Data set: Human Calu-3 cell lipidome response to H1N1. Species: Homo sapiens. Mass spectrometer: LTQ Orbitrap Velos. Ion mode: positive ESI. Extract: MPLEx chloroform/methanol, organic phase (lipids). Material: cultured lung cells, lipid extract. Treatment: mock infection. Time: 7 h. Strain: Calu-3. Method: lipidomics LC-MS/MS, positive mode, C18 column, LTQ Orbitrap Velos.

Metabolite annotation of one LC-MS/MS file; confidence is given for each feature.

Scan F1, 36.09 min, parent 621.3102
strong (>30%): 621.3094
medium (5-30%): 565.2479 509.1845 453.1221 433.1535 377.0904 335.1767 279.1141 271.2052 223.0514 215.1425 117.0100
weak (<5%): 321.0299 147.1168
C33H51O7P2+; most likely C33H50O7P2 as [M+H]+. No structure assigned. Class: Benzene and substituted derivatives.
Ranked candidates for C33H50O7P2 [M+H]+: CC(C)(C)c1ccc(OP2OCC3(CO2)COP(=O)(Oc2ccc(C(C)(C)C)cc2C(C)(C)C)OC3)c(C(C)(C)C)c1, p=30% | CC(C)(C)c1ccc(OP2(=O)OCC3(CO2)COP(=O)(c2ccc(C(C)(C)C)cc2C(C)(C)C)OC3)c(C(C)(C)C)c1 (in silico), p=4% | none of these, p=66%
Fragment ions: 147.1168 = C11H15+ | 215.1425 = C15H19O+ | 223.0514 = C11H12O3P+ | 271.2052 = C19H27O+ | 279.1141 = C15H20O3P+ | 335.1767 = C19H28O3P+ | 377.0904 = C15H23O7P2+ | 433.1535 = C19H31O7P2+ (loss of C14H20) | 453.1221 = C21H27O7P2+ (loss of C12H24) | 509.1845 = C25H35O7P2+ (loss of C8H16) | 565.2479 = C29H43O7P2+ (loss of C4H8) | 621.3094 = C33H51O7P2+ precursor

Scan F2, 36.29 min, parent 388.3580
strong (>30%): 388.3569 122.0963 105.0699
C26H45NO, [M+H]+, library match (level 2). SMILES CCCCCCCCCCCCCCCCCC(=O)NCCc1ccccc1 Chain, branch and double-bond positions are not determined.
Fragment ions: 105.0699 = C8H9+ | 122.0963 = C8H12N+ | 388.3569 = C26H46NO+ precursor

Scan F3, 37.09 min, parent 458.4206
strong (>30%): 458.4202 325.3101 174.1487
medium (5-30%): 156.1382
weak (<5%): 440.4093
C27H56NO4+; most likely C27H55NO4 as [M+H]+. No structure assigned. Class: Fatty Acyls.
Ranked candidates for C27H55NO4 [M+H]+: CCCCCCCCCCCCCCCCCC(=O)OC(C)CN(CC(C)O)CC(C)O (in silico), p=10% | none of these, p=90%
Fragment ions: 156.1382 = C9H18NO+ | 174.1487 = C9H20NO2+ | 325.3101 = C21H41O2+ (loss of C6H15NO2) | 440.4093 = C27H54NO3+ (loss of H2O) | 458.4202 = C27H56NO4+ precursor

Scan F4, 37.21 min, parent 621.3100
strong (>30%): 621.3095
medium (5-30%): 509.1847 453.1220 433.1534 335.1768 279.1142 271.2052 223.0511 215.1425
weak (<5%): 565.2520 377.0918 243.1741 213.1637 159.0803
C33H51O7P2+; most likely C33H50O7P2 as [M+H]+. No structure assigned. Class: Benzene and substituted derivatives.
Ranked candidates for C33H50O7P2 [M+H]+: CC(C)(C)c1ccc(OP2OCC3(CO2)COP(=O)(Oc2ccc(C(C)(C)C)cc2C(C)(C)C)OC3)c(C(C)(C)C)c1, p=30% | CC(C)(C)c1ccc(OP2(=O)OCC3(CO2)COP(=O)(c2ccc(C(C)(C)C)cc2C(C)(C)C)OC3)c(C(C)(C)C)c1 (in silico), p=4% | none of these, p=66%
Fragment ions: 159.0803 = C11H11O+ | 213.1637 = C16H21+ | 215.1425 = C15H19O+ | 223.0511 = C11H12O3P+ | 243.1741 = C17H23O+ | 271.2052 = C19H27O+ | 279.1142 = C15H20O3P+ | 335.1768 = C19H28O3P+ | 377.0918 = C15H23O7P2+ | 433.1534 = C19H31O7P2+ (loss of C14H20) | 453.1220 = C21H27O7P2+ (loss of C12H24) | 509.1847 = C25H35O7P2+ (loss of C8H16) | 621.3095 = C33H51O7P2+ precursor

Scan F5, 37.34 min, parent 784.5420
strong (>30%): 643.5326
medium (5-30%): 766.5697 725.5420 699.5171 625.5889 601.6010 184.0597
No annotation.

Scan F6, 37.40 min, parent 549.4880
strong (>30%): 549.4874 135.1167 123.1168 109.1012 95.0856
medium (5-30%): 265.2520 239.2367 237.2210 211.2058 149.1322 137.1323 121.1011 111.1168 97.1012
C35H65O4+; most likely C35H66O5 as [M+H-H2O]+. No structure assigned. Class: Glycerolipids.
Fragment ions: 95.0856 = C7H11+ | 97.1012 = C7H13+ | 109.1012 = C8H13+ | 111.1168 = C8H15+ | 121.1011 = C9H13+ | 123.1168 = C9H15+ | 135.1167 = C10H15+ | 137.1323 = C10H17+ | 149.1322 = C11H17+ | 211.2058 = C14H27O+ | 237.2210 = C16H29O+ | 239.2367 = C16H31O+ | 265.2520 = C18H33O+ | 549.4874 = C35H65O4+ precursor

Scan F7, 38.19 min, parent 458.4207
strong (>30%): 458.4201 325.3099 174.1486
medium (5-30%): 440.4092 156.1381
C27H56NO4+; most likely C27H55NO4 as [M+H]+. No structure assigned. Class: Fatty Acyls.
Ranked candidates for C27H55NO4 [M+H]+: CCCCCCCCCCCCCCCCCC(=O)OC(C)CN(CC(C)O)CC(C)O (in silico), p=10% | none of these, p=90%
Fragment ions: 156.1381 = C9H18NO+ | 174.1486 = C9H20NO2+ | 325.3099 = C21H41O2+ (loss of C6H15NO2) | 440.4092 = C27H54NO3+ (loss of H2O) | 458.4201 = C27H56NO4+ precursor

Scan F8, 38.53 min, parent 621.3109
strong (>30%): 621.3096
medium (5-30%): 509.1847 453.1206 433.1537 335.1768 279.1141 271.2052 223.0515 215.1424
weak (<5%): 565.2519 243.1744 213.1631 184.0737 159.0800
C33H51O7P2+; most likely C33H50O7P2 as [M+H]+. No structure assigned. Class: Benzene and substituted derivatives.
Ranked candidates for C33H50O7P2 [M+H]+: CC(C)(C)c1ccc(OP2OCC3(CO2)COP(=O)(Oc2ccc(C(C)(C)C)cc2C(C)(C)C)OC3)c(C(C)(C)C)c1, p=30% | CC(C)(C)c1ccc(OP2(=O)OCC3(CO2)COP(=O)(c2ccc(C(C)(C)C)cc2C(C)(C)C)OC3)c(C(C)(C)C)c1 (in silico), p=4% | none of these, p=66%
Fragment ions: 159.0800 = C11H11O+ | 184.0737 = C9H12O4+• | 213.1631 = C16H21+ | 215.1424 = C15H19O+ | 223.0515 = C11H12O3P+ | 243.1744 = C17H23O+ | 271.2052 = C19H27O+ | 279.1141 = C15H20O3P+ | 335.1768 = C19H28O3P+ | 433.1537 = C19H31O7P2+ (loss of C14H20) | 453.1206 = C21H27O7P2+ (loss of C12H24) | 509.1847 = C25H35O7P2+ (loss of C8H16) | 621.3096 = C33H51O7P2+ precursor

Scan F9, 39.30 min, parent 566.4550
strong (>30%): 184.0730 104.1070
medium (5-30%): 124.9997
The ion is C30H65NO6P+. Class: Glycerophospholipids.
Fragment ions: 104.1070 = C5H14NO+ | 124.9997 = C2H6O4P+ | 184.0730 = C5H15NO4P+

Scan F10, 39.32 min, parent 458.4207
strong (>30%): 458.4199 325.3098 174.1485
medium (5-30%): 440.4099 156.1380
C27H56NO4+; most likely C27H55NO4 as [M+H]+. No structure assigned. Class: Fatty Acyls.
Ranked candidates for C27H55NO4 [M+H]+: CCCCCCCCCCCCCCCCCC(=O)OC(C)CN(CC(C)O)CC(C)O (in silico), p=10% | none of these, p=90%
Fragment ions: 156.1380 = C9H18NO+ | 174.1485 = C9H20NO2+ | 325.3098 = C21H41O2+ (loss of C6H15NO2) | 440.4099 = C27H54NO3+ (loss of H2O) | 458.4199 = C27H56NO4+ precursor

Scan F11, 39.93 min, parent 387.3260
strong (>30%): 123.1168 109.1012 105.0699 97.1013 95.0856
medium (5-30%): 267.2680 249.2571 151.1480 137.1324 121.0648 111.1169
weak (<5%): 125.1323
The ion is C26H43O2+.
Ranked candidates for C26H42O2 [M+H]+: 2-phenylethenyl octadecanoate, CCCCCCCCCCCCCCCCCC(=O)OC=Cc1ccccc1, p=39% | 1-Phenyl-1,3-eicosanedione, CCCCCCCCCCCCCCCCCC(=O)CC(=O)c1ccccc1, p=13% | (4-ethenylphenyl) octadecanoate, C=Cc1ccc(OC(=O)CCCCCCCCCCCCCCCCC)cc1, p=7% | none of these, p=41%
Fragment ions: 95.0856 = C7H11+ | 97.1013 = C7H13+ | 105.0699 = C8H9+ | 109.1012 = C8H13+ | 111.1169 = C8H15+ | 121.0648 = C8H9O+ | 123.1168 = C9H15+ | 125.1323 = C9H17+ | 137.1324 = C10H17+ | 151.1480 = C11H19+ | 249.2571 = C18H33+ (loss of C8H10O2) | 267.2680 = C18H35O+ (loss of C8H8O)

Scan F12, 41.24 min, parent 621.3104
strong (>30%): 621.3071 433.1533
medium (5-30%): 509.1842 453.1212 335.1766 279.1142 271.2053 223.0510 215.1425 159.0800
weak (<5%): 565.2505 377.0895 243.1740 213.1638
C33H51O7P2+; most likely C33H50O7P2 as [M+H]+. No structure assigned. Class: Benzene and substituted derivatives.
Ranked candidates for C33H50O7P2 [M+H]+: CC(C)(C)c1ccc(OP2OCC3(CO2)COP(=O)(Oc2ccc(C(C)(C)C)cc2C(C)(C)C)OC3)c(C(C)(C)C)c1, p=30% | CC(C)(C)c1ccc(OP2(=O)OCC3(CO2)COP(=O)(c2ccc(C(C)(C)C)cc2C(C)(C)C)OC3)c(C(C)(C)C)c1 (in silico), p=4% | none of these, p=66%
Fragment ions: 159.0800 = C11H11O+ | 213.1638 = C16H21+ | 215.1425 = C15H19O+ | 223.0510 = C11H12O3P+ | 243.1740 = C17H23O+ | 271.2053 = C19H27O+ | 279.1142 = C15H20O3P+ | 335.1766 = C19H28O3P+ | 377.0895 = C15H23O7P2+ | 433.1533 = C19H31O7P2+ (loss of C14H20) | 453.1212 = C21H27O7P2+ (loss of C12H24) | 509.1842 = C25H35O7P2+ (loss of C8H16) | 565.2505 = C29H43O7P2+ (loss of C4H8) | 621.3071 = C33H51O7P2+ precursor

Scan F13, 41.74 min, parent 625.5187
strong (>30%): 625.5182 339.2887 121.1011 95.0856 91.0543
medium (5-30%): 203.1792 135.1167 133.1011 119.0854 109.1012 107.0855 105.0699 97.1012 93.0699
C41H69O4+; most likely C41H70O5 as [M+H-H2O]+. No structure assigned. Class: Glycerolipids.
Fragment ions: 91.0543 = C7H7+ | 93.0699 = C7H9+ | 95.0856 = C7H11+ | 97.1012 = C7H13+ | 105.0699 = C8H9+ | 107.0855 = C8H11+ | 109.1012 = C8H13+ | 119.0854 = C9H11+ | 121.1011 = C9H13+ | 133.1011 = C10H13+ | 135.1167 = C10H15+ | 203.1792 = C15H23+ | 339.2887 = C21H39O3+ | 625.5182 = C41H69O4+ precursor

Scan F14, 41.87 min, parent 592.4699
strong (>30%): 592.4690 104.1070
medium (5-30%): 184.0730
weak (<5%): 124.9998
[M+H]+ of LPC O-24:1, C32H66NO6P.
Fragment ions: 104.1070 = C5H14NO+ | 124.9998 = C2H6O4P+ | 184.0730 = C5H15NO4P+ | 592.4690 = C32H67NO6P+ precursor

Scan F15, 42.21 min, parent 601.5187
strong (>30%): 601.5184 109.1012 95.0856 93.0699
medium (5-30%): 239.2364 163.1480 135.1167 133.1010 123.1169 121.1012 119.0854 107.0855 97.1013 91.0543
C39H69O4+; most likely C39H70O5 as [M+H-H2O]+. No structure assigned. Class: Glycerolipids.
Fragment ions: 91.0543 = C7H7+ | 93.0699 = C7H9+ | 95.0856 = C7H11+ | 97.1013 = C7H13+ | 107.0855 = C8H11+ | 109.1012 = C8H13+ | 119.0854 = C9H11+ | 121.1012 = C9H13+ | 123.1169 = C9H15+ | 133.1010 = C10H13+ | 135.1167 = C10H15+ | 163.1480 = C12H19+ | 239.2364 = C16H31O+ | 601.5184 = C39H69O4+ precursor

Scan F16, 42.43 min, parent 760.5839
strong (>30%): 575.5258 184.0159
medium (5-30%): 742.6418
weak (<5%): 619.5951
The ion is C42H83NO8P+. Class: Glycerophospholipids.
Fragment ions: 184.0159 = C7H7NO3P+

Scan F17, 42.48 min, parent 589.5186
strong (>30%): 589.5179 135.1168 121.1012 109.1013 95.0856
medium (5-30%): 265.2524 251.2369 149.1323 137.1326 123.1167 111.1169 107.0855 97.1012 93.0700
C38H69O4+; most likely C38H70O5 as [M+H-H2O]+. No structure assigned. Class: Glycerolipids.
Fragment ions: 93.0700 = C7H9+ | 95.0856 = C7H11+ | 97.1012 = C7H13+ | 107.0855 = C8H11+ | 109.1013 = C8H13+ | 111.1169 = C8H15+ | 121.1012 = C9H13+ | 123.1167 = C9H15+ | 135.1168 = C10H15+ | 137.1326 = C10H17+ | 149.1323 = C11H17+ | 251.2369 = C17H31O+ | 265.2524 = C18H33O+ | 589.5179 = C38H69O4+ precursor

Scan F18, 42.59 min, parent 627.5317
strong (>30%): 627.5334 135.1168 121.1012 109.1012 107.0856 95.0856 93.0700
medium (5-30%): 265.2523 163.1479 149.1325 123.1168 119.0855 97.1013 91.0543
C41H71O4+; most likely C41H72O5 as [M+H-H2O]+. No structure assigned. Class: Glycerolipids.
Fragment ions: 91.0543 = C7H7+ | 93.0700 = C7H9+ | 95.0856 = C7H11+ | 97.1013 = C7H13+ | 107.0856 = C8H11+ | 109.1012 = C8H13+ | 119.0855 = C9H11+ | 121.1012 = C9H13+ | 123.1168 = C9H15+ | 135.1168 = C10H15+ | 149.1325 = C11H17+ | 163.1479 = C12H19+ | 265.2523 = C18H33O+ | 627.5334 = C41H71O4+ precursor

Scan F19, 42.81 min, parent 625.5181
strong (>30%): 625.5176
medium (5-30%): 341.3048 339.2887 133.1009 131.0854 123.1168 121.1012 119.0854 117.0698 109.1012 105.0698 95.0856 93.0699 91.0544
Tentative composition C41H69O4+. Class: Glycerolipids.
Fragment ions: 91.0544 = C7H7+ | 93.0699 = C7H9+ | 95.0856 = C7H11+ | 105.0698 = C8H9+ | 109.1012 = C8H13+ | 117.0698 = C9H9+ | 119.0854 = C9H11+ | 121.1012 = C9H13+ | 123.1168 = C9H15+ | 131.0854 = C10H11+ | 133.1009 = C10H13+ | 339.2887 = C21H39O3+ | 341.3048 = C21H41O3+ | 625.5176 = C41H69O4+ precursor

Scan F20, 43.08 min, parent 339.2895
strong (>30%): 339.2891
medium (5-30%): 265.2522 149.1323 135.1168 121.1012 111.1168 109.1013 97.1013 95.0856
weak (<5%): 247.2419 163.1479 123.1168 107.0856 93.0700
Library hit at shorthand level: MG 18:1 | C21H40O4 | [M+H-H2O]+. Double-bond position and branching are not determined. Belongs to monoacylglycerol.
Fragment ions: 93.0700 = C7H9+ | 95.0856 = C7H11+ | 97.1013 = C7H13+ | 107.0856 = C8H11+ | 109.1013 = C8H13+ | 111.1168 = C8H15+ | 121.1012 = C9H13+ | 123.1168 = C9H15+ | 135.1168 = C10H15+ | 149.1323 = C11H17+ (loss of C10H22O3) | 163.1479 = C12H19+ (loss of C9H20O3) | 247.2419 = C18H31+ (loss of C3H8O3) | 265.2522 = C18H33O+ (loss of C3H6O2) | 339.2891 = C21H39O3+ precursor
